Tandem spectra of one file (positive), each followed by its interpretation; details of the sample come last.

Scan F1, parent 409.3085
mz 409.3090 intensity 100.0 precursor
mz 392.2576 intensity 9.6
mz 391.2979 intensity 8.3 C28H39O+
mz 309.1815 intensity 4.5
mz 285.1841 intensity 5.1 C19H25O2+
mz 283.1685 intensity 5.1 C19H23O2+
mz 267.1737 intensity 18.7 C19H23O+
mz 266.1662 intensity 5.1 C19H22O+•
mz 265.1582 intensity 5.1 C19H21O+
mz 236.0889 intensity 5.8
mz 231.1736 intensity 4.7 C16H23O+
mz 229.1582 intensity 19.1 C16H21O+
mz 214.1069 intensity 12.9
mz 201.1271 intensity 7.3 C14H17O+
mz 191.1064 intensity 4.7 C12H15O2+
mz 173.0958 intensity 8.7 C12H13O+
mz 171.1162 intensity 4.4 C13H15+
mz 161.1321 intensity 5.2 C12H17+
mz 107.0853 intensity 5.2 C8H11+
mz 100.1119 intensity 4.4
mz 97.0647 intensity 4.4 C6H9O+
mz 95.0854 intensity 6.0 C7H11+
mz 83.0853 intensity 13.7 C6H11+
mz 81.0698 intensity 4.6 C6H9+
mz 81.0184 intensity 6.4
mz 71.0491 intensity 7.1 C4H7O+
mz 69.0698 intensity 30.1 C5H9+
mz 57.0701 intensity 7.1 C4H9+
Ion formula C28H41O2+; adduct and structure open. Estimated probability 0.97. Elutes at 8.3 min.

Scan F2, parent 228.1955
mz 228.1958 intensity 14.5 precursor
mz 211.1687 intensity 11.3 C13H23O2+
mz 193.1584 intensity 33.6 C13H21O+
mz 175.1478 intensity 70.9 C13H19+
mz 151.1478 intensity 11.8 C11H19+
mz 149.1321 intensity 7.6 C11H17+
mz 147.1165 intensity 11.4 C11H15+
mz 137.0958 intensity 8.8
mz 135.1166 intensity 6.3 C10H15+
mz 133.1009 intensity 19.4 C10H13+
mz 123.1166 intensity 8.7 C9H15+
mz 121.1010 intensity 5.8 C9H13+
mz 119.0853 intensity 15.3 C9H11+
mz 111.0802 intensity 12.2 C7H11O+
mz 109.1010 intensity 67.5 C8H13+
mz 107.0853 intensity 8.8 C8H11+
mz 105.0697 intensity 6.6 C8H9+
mz 97.1010 intensity 31.3 C7H13+
mz 97.0646 intensity 9.2 C6H9O+
mz 95.0853 intensity 100.0 C7H11+
mz 93.0697 intensity 10.7 C7H9+
mz 85.0646 intensity 6.4 C5H9O+
mz 83.0853 intensity 43.3 C6H11+
mz 81.0697 intensity 40.2 C6H9+
mz 71.0491 intensity 5.9 C4H7O+
mz 69.0698 intensity 18.6 C5H9+
mz 67.0542 intensity 26.4 C5H7+
mz 55.0544 intensity 15.6 C4H7+
Ion formula C13H26NO2+; adduct and structure open. Class: Fatty Acyls. Estimated probability 1.00. Elutes at 8.4 min.

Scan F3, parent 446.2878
mz 428.2782 intensity 65.0 C26H38NO4+
mz 410.2682 intensity 40.9 C26H36NO3+
mz 392.2570 intensity 14.5 C26H34NO2+
mz 356.2213 intensity 15.5 C22H30NO3+
mz 261.1847 intensity 29.4 C17H25O2+
mz 243.1740 intensity 14.1 C17H23O+
mz 215.1789 intensity 13.4 C16H23+
mz 214.1069 intensity 94.7 C10H16NO4+
mz 212.0913 intensity 27.0 C10H14NO4+
mz 196.0963 intensity 11.8 C10H14NO3+
mz 189.1270 intensity 20.4 C13H17O+
mz 182.1172 intensity 13.5 C10H16NO2+
mz 180.1013 intensity 15.0 C10H14NO2+
mz 170.1172 intensity 21.3 C9H16NO2+
mz 168.1016 intensity 26.0 C9H14NO2+
mz 161.1321 intensity 100.0 C12H17+
mz 156.0289 intensity 10.9 C6H6NO4+
mz 147.1165 intensity 12.5 C11H15+
mz 145.1010 intensity 13.5 C11H13+
mz 138.0547 intensity 12.0 C7H8NO2+
mz 138.0183 intensity 32.8 C6H4NO3+
mz 124.0392 intensity 20.0 C6H6NO2+
mz 119.0854 intensity 22.5 C9H11+
mz 105.0697 intensity 29.8 C8H9+
mz 100.1119 intensity 15.3 C6H14N+
mz 95.0853 intensity 11.8 C7H11+
mz 91.0540 intensity 13.0 C7H7+
mz 69.0699 intensity 13.8 C5H9+
C26H40NO5+; most likely C26H39NO5 as [M+H]+. No structure assigned. Estimated probability 0.95. Elutes at 8.4 min.

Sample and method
Species: Alternaria
Instrument: Q Exactive
Method: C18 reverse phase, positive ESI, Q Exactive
Extract: ethyl acetate
Material: fungal culture extract
Time: 3 weeks
Project: Chemical and Genetic Fungal Diversity
Keywords: LCMS, ALTERNARIA
